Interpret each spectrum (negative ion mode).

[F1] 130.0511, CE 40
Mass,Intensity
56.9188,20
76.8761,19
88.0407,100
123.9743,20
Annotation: The ion is C5H8NO3-. (p = 0.94). RT 113 s.

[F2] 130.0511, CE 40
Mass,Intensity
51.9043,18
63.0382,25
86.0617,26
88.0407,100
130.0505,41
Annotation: The ion is C5H8NO3-. (p = 0.96). RT 200 s.

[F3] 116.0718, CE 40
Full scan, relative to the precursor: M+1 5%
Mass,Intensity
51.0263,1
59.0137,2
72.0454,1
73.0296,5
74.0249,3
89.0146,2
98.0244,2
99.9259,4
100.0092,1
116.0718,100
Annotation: The ion is C5H10NO2-. Likely class: Carboxylic acids and derivatives. (p = 1.00). RT 142 s.

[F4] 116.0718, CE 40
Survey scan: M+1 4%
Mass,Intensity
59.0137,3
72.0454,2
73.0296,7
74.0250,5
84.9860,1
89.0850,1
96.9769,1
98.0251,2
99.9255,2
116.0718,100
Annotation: Fragment formulas: 74.0250 C2H4NO2-, 73.0296 C3H5O2-. The ion is C5H10NO2-. Likely class: Carboxylic acids and derivatives. (p = 1.00). RT 109 s.

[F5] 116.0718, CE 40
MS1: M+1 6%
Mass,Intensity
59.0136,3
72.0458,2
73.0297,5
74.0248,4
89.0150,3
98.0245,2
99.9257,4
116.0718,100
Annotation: The ion is C5H10NO2-. Likely class: Carboxylic acids and derivatives. (p = 1.00). RT 175 s.

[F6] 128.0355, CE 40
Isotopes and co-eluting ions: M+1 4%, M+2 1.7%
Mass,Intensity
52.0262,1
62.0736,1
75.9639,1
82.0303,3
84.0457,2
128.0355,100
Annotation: The ion is C5H6NO3-. (p = 1.00). RT 164 s.

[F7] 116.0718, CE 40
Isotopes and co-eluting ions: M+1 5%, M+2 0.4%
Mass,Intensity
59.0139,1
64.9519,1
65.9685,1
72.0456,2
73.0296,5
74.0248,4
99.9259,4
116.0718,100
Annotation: The ion is C5H10NO2-. Likely class: Carboxylic acids and derivatives. (p = 1.00). RT 196 s.

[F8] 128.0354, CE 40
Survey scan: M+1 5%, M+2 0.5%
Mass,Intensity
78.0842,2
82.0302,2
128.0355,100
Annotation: The ion is C5H6NO3-. (p = 0.99). RT 196 s.

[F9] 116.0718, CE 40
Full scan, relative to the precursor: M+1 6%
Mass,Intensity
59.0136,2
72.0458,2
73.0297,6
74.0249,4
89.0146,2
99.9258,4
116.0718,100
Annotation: The ion is C5H10NO2-. Likely class: Carboxylic acids and derivatives. (p = 1.00). RT 98 s.

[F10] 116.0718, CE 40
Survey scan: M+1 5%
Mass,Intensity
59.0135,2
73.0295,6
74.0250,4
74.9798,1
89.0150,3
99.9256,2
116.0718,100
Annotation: The ion is C5H10NO2-. Likely class: Carboxylic acids and derivatives. (p = 1.00). RT 88 s.

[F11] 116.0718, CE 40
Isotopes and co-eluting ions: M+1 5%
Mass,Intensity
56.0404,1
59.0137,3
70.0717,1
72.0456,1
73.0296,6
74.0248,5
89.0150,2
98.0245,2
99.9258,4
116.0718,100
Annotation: The ion is C5H10NO2-. Likely class: Carboxylic acids and derivatives. (p = 1.00). RT 66 s.

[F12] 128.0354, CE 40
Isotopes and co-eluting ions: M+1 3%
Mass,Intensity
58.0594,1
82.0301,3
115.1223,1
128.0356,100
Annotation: The ion is C5H6NO3-. (p = 1.00). RT 229 s.

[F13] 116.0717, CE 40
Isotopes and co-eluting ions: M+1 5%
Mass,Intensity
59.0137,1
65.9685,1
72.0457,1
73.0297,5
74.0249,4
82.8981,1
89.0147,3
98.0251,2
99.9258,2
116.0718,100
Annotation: The ion is C5H10NO2-. Likely class: Carboxylic acids and derivatives. (p = 1.00). RT 231 s.

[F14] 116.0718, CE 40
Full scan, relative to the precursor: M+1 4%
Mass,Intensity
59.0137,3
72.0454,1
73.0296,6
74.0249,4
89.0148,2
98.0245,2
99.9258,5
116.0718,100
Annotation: The ion is C5H10NO2-. Likely class: Carboxylic acids and derivatives. (p = 1.00). RT 55 s.

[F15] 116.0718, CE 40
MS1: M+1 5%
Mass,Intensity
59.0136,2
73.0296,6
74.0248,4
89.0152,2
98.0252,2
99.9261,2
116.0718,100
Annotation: The ion is C5H10NO2-. Likely class: Carboxylic acids and derivatives. (p = 1.00). RT 131 s.

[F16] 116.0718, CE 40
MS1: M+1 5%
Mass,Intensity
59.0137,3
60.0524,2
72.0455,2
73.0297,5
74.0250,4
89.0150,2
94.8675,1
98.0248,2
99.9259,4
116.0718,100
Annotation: The ion is C5H10NO2-. Likely class: Carboxylic acids and derivatives. (p = 1.00). RT 164 s.

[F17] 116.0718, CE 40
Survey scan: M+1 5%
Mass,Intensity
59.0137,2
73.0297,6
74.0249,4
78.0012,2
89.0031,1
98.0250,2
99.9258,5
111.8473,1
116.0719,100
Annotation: Peaks explained: 74.0249 C2H4NO2-, 73.0297 C3H5O2-, 59.0137 C2H3O2-. The ion is C5H10NO2-. Likely class: Carboxylic acids and derivatives. (p = 1.00). RT 120 s.

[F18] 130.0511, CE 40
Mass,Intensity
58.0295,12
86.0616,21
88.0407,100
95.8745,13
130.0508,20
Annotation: The ion is C5H8NO3-. Likely class: Carboxylic acids and derivatives. (p = 1.00). RT 47 s.

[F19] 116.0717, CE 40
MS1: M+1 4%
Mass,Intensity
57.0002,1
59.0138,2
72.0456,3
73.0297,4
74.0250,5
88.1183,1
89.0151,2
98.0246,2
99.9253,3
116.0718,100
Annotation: The ion is C5H10NO2-. Likely class: Carboxylic acids and derivatives. (p = 1.00). RT 153 s.

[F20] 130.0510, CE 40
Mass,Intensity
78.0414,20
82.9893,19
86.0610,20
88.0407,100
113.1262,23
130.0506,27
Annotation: The ion is C5H8NO3-. (p = 0.96). RT 37 s.

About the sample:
Sample origin: Mus musculus
Instrument: Thermo Q Exactive Orbitrap
Material: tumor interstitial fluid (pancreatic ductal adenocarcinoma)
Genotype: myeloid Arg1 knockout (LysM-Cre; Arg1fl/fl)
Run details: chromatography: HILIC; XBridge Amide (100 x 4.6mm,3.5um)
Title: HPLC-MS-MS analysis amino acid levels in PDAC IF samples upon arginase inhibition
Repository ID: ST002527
